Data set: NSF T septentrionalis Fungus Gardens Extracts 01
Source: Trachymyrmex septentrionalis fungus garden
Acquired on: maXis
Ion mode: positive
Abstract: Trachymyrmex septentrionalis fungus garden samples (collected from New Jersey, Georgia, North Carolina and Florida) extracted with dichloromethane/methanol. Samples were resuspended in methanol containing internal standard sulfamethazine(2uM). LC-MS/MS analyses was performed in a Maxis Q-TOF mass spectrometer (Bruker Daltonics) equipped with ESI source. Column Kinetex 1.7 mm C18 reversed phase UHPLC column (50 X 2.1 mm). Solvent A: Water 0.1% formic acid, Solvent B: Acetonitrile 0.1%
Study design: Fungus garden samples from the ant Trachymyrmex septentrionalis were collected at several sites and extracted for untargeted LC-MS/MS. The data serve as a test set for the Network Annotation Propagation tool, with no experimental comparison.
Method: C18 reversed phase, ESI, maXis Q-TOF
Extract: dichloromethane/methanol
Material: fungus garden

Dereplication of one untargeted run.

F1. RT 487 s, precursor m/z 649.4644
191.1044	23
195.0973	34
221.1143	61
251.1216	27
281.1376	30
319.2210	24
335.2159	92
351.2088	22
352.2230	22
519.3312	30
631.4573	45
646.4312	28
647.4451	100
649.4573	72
Not annotated.

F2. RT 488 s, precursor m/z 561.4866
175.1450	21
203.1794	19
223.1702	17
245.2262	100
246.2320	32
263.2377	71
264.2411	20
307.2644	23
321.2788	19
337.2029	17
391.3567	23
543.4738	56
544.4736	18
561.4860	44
Composition C36H65O4+; not identified further. Confidence 1.00.
Assigned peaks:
561.4860: C36H65O4+ (precursor)
391.3567: C26H47O2+
321.2788: C21H37O2+
307.2644: C20H35O2+
263.2377: C18H31O+
245.2262: C18H29+
203.1794: C15H23+

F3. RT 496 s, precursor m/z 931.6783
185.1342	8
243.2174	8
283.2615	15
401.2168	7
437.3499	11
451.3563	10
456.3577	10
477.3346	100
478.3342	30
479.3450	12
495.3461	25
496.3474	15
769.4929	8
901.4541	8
Composition C60H92NaO6+; not identified further. This ion alone may not settle the call. Confidence 0.93.
Assigned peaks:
283.2615: C18H35O2+

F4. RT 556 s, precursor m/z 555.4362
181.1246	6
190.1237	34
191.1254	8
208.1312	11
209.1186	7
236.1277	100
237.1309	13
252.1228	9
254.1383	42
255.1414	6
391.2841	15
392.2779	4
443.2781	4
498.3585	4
Composition C31H59N2O6+; not identified further. Likely class: Fatty Acyls. This ion alone may not settle the call. Confidence 0.90.
Assigned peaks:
254.1383: C13H20NO4+
252.1228: C13H18NO4+
236.1277: C13H18NO3+
